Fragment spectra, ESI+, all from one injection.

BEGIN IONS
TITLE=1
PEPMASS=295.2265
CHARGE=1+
53.0389 13 C4H5+
55.0546 31 C4H7+
57.0702 35 C4H9+
67.0544 38 C5H7+
81.0699 23 C6H9+
93.0701 20 C7H9+
95.0856 13 C7H11+
256.0030 13
277.2164 29 C18H29O2+
295.2268 100 C18H31O3+ precursor
END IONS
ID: Formula only (level 4): ion C18H31O3+; adduct uncertain. Eluted at 14.6 min.

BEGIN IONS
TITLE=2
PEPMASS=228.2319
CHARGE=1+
55.0546 20 C4H7+
57.0702 26 C4H9+
67.0544 23 C5H7+
69.0701 7 C5H9+
72.0444 7 C3H6NO+
81.0700 14 C6H9+
83.0853 6 C6H11+
95.0490 15
95.0856 22 C7H11+
228.2324 100 C14H30NO+ precursor
END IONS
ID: Likely formula C14H29NO ([M+H]+, ion C14H30NO+). Estimated probability 0.85. Eluted at 14.7 min.
Candidates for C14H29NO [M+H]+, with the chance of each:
  14-aminotetradecan-2-one, CC(=O)CCCCCCCCCCCCN (6%)
  Tetradecanamide, CCCCCCCCCCCCCC(N)=O (4%)
  none of these (90%)

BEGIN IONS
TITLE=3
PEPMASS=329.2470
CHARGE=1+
65.0387 27
67.0543 31 C5H7+
79.0542 30 C6H7+
81.0699 28 C6H9+
91.0542 64 C7H7+
93.0699 27 C7H9+
95.0491 26 C6H7O+
95.0855 18 C7H11+
105.0699 20 C8H9+
329.2473 100 C22H33O2+ precursor
END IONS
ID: Tentative: FA 22:6 (C22H32O2, [M+H]+). Eluted at 14.8 min.

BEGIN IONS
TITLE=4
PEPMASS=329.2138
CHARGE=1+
55.0182 100 C3H3O+
57.0701 7 C4H9+
73.0284 5 C3H5O2+
86.0963 5
89.0055 23 C3H5OS+
115.0212 18 C5H7OS+
143.0161 60 C6H7O2S+
161.0266 4
184.0733 13
236.2369 4
END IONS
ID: The ion is C18H33O3S+. Another ion of the same compound would help confirm this. Estimated probability 0.96. Eluted at 14.9 min.

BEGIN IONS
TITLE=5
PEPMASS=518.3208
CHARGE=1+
56.0497 4
60.0810 12 C3H10N+
71.0730 14
86.0964 22 C5H12N+
104.1069 100 C5H14NO+
146.9818 16 C2H5NaO4P+
313.2735 5 C19H37O3+
459.2478 28 C21H41NaO7P+
460.2511 4
518.3215 50 C24H50NNaO7P+ precursor
END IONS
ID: [M+Na]+ of LPC 16:0, C24H50NO7P; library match, given at the level the spectrum supports. Class: lysophosphatidylcholine. Eluted at 14.9 min.

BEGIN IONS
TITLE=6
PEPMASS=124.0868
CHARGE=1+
54.0340 3 C3H4N+
55.0546 3 C4H7+
56.0496 3 C3H6N+
79.0541 4
82.0524 67
83.0559 6
83.0604 16 C4H7N2+
95.8867 3
112.9515 3
124.0869 100 C6H10N3+ precursor
END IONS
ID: The ion is C6H10N3+. Estimated probability 0.99. Eluted at 14.9 min.

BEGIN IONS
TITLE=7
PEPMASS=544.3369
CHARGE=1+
60.0810 12 C3H10N+
63.9224 6
71.0731 20
86.0965 27 C5H12N+
104.1070 100 C5H14NO+
146.9818 10 C2H5NaO4P+
280.7741 6
382.2798 6
485.2650 29 C23H43NaO7P+
544.3375 71 C26H52NNaO7P+ precursor
END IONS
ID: Likely formula C26H52NO7P ([M+Na]+, ion C26H52NNaO7P+). Likely class: Glycerophospholipids. Estimated probability 0.96. Eluted at 15.0 min.

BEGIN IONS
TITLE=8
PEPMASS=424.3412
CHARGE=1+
55.0545 10 C4H7+
57.0339 8 C3H5O+
60.0811 24 C3H10N+
67.0544 7 C5H7+
69.0700 11 C5H9+
81.0700 3
85.0284 100 C4H5O2+
424.3418 59 C25H46NO4+ precursor
END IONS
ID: The ion is C25H46NO4+. Estimated probability 1.00. Eluted at 15.0 min.

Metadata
Species: Homo sapiens
MS platform: Q Exactive
Material: plasma
Clinical group: first episode psychosis
Title: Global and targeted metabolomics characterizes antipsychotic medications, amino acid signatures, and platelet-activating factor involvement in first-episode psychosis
